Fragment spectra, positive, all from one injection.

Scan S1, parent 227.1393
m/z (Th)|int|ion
68.0495|15|C4H6N+
70.0651|3|
72.0443|3|
86.0600|35|C4H8NO+
86.0964|65|C5H12N+
114.0548|16|C5H8NO2+
114.0912|6|C6H12NO+
124.1121|1|
136.1119|4|C9H14N+ loss of C2H5NO3
153.1386|7|C9H17N2+ loss of C2H2O3
181.1333|9|C10H17N2O+ loss of CH2O2
199.1437|6|C10H19N2O2+ loss of CO
209.1281|2|
227.1389|100|precursor
Best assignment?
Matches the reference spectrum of cyclo(L-Leu-L-4-Hyp). Formula C11H18N2O3, ion [M+H]+, structure CC(C)CC1NC(=O)C2CC(O)CN2C1=O. No standard was run, so an isomer is possible. (Organic acids and derivatives / Carboxylic acids and derivatives). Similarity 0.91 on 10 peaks. Retention time: 18 s.

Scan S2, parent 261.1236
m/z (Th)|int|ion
68.0495|13|C4H6N+
70.0651|10|C4H8N+
86.0600|33|C4H8NO+
98.0601|3|
107.0491|5|C7H7O+
114.0549|18|C5H8NO2+
120.0806|100|C8H10N+
136.0756|10|C8H10NO+
170.0684|7|
170.0962|3|
187.1228|5|C12H15N2+ loss of C2H2O3
197.0921|3|
215.1179|8|C13H15N2O+ loss of CH2O2
233.1283|7|C13H17N2O2+ loss of CO
261.1241|73|precursor
Annotation?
C14H17N2O3+; most likely C14H16N2O3 as [M+H]+. No structure assigned. Class: Carboxylic acids and derivatives. Retention time: 18 s.
Structure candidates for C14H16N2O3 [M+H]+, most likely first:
- 30% cyclo(Phe-4-Hyp), O=C1C(Cc2ccccc2)N=C(O)C2CC(O)CN12
- 27% cyclo(tyrosyl-prolyl), O=C1NC(Cc2ccc(O)cc2)C(=O)N2CCCC12
- 9% cyclo(-L-Phe-D-6-Hyp), O=C1C(Cc2ccccc2)N=C(O)C2(O)CCCN12
- 3% O=C1NC(Cc2ccccc2)C(=O)N2CCC(O)C12
- 31% none of these

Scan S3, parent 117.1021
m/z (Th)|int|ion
57.0701|83|C4H9+ loss of CH4N2O
58.0653|10|C3H8N+ loss of C2H5NO
59.0731|12|
61.0398|67|
71.0683|2|
72.0808|5|C4H10N+ loss of CH3NO
74.0964|14|C4H12N+ loss of HNCO
117.1021|100|precursor
What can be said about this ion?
C5H13N2O+; most likely C5H12N2O as [M+H]+. No structure assigned. Retention time: 20 s.
Structure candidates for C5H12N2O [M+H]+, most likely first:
- 17% 2-methylpropylurea, CC(C)CNC(N)=O
- 83% none of these

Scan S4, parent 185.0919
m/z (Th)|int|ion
60.0445|2|C2H6NO+
68.0496|7|C4H6N+
70.0651|10|C4H8N+
72.0444|6|C3H6NO+
84.0809|3|C5H10N+
84.9597|5|
86.0600|37|C4H8NO+ loss of C4H5NO2
86.0964|8|C5H12N+ loss of C3HNO3
94.0651|4|C6H8N+ loss of C2H5NO3
111.0915|6|C6H11N2+ loss of C2H2O3
112.1117|2|
114.0549|16|C5H8NO2+ loss of C3H5NO
115.0866|5|C5H11N2O+ loss of C3H2O2
125.0595|2|C7H9O2+ loss of CH4N2O
129.1021|7|C6H13N2O+ loss of C2O2
130.0167|5|
139.0865|5|C7H11N2O+ loss of CH2O2
140.1068|3|
157.0972|8|C7H13N2O2+ loss of CO
157.1334|2|
167.0816|2|C8H11N2O2+ loss of H2O
185.0920|100|precursor
What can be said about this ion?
The ion is C8H13N2O3+. Class: Carboxylic acids and derivatives. Retention time: 20 s.
Structure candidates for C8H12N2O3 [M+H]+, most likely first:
- 23% S,R,R-cyclo(Ala, OHPro), CC1N=C(O)C2CC(O)CN2C1=O
- 4% O=C1NC(CO)C(=O)N2CCCC12
- 73% none of these

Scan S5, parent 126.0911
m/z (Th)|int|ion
53.0388|2|
80.0494|3|
81.0332|2|
83.0603|3|
84.0444|9|C4H6NO+ loss of C3H6
84.0808|100|C5H10N+ loss of C2H2O
84.9597|27|
96.0080|3|
98.0601|2|
102.9704|7|
108.0444|15|
109.0284|6|
113.0346|4|
120.9804|3|
126.0911|14|precursor
Which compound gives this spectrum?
The ion is C7H12NO+. Retention time: 22 s.

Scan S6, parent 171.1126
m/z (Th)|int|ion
57.0337|5|C3H5O+
69.0699|9|C5H9+
70.0651|21|C4H8N+
72.0444|8|C3H6NO+ loss of C5H9NO
72.0808|13|C4H10N+ loss of C4H5NO2
75.0553|4|
84.0806|4|C5H10N+ loss of C3H5NO2
86.0964|26|C5H12N+ loss of C3H3NO2
88.9526|4|
89.0708|7|C3H9N2O+ loss of C5H6O
97.0649|8|C6H9O+ loss of C2H6N2O
98.0965|8|C6H12N+ loss of C2H3NO2
111.0439|6|C6H7O2+ loss of C2H8N2
114.0912|11|C6H12NO+ loss of C2H3NO
115.0865|100|C5H11N2O+ loss of C3H4O
126.0911|18|C7H12NO+ loss of CH3NO
129.1020|15|C6H13N2O+ loss of C2H2O
130.0165|7|
143.1180|6|C7H15N2O+ loss of CO
148.0274|5|
153.1023|11|C8H13N2O+ loss of H2O
171.1127|60|precursor
Annotation?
The ion is C8H15N2O2+. Retention time: 22 s.

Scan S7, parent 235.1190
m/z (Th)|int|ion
70.0652|13|C4H8N+
82.0525|4|
83.0602|1|
110.0713|35|C5H8N3+
120.0807|1|
121.0401|1|
126.0549|1|
138.0656|2|C6H8N3O+ loss of C5H7NO
162.1028|6|C9H12N3+ loss of C2H3NO2
166.0612|4|C7H8N3O2+ loss of C4H7N
190.0978|1|
207.1250|4|C10H15N4O+ loss of CO
217.1089|1|C11H13N4O+ loss of H2O
235.1192|100|precursor
What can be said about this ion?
The ion is C11H15N4O2+. Class: Carboxylic acids and derivatives. Retention time: 24 s.

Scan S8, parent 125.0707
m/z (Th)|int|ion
55.0180|1|
56.0497|3|C3H6N+ loss of C3H3NO
66.0340|1|C4H4N+ loss of C2H5NO
69.0443|1|C3H5N2+ loss of C3H4O
70.0650|1|C4H8N+ loss of C2HNO
71.0604|1|
80.0492|1|C5H6N+ loss of CH3NO
82.0651|1|
83.0603|6|C4H7N2+ loss of C2H2O
84.0442|1|C4H6NO+ loss of C2H3N
84.0808|4|
84.9596|2|
95.0604|1|C5H7N2+ loss of CH2O
96.0681|1|
97.0761|15|C5H9N2+ loss of CO
107.0603|2|C6H7N2+ loss of H2O
108.0444|1|C6H6NO+ loss of NH3
110.0838|1|
125.0708|100|precursor
What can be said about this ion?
C6H9N2O+; most likely C6H8N2O as [M+H]+. No structure assigned. Retention time: 27 s.

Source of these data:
Source given for the study: community of bacterial strains
MS platform: Q Exactive Plus
Medium: marine broth
Material: bacterial culture ethyl acetate extract
Setting: sponge inner cup
Method: Q Exactive Plus, C18, positive mode
Extract: ethyl acetate
Study: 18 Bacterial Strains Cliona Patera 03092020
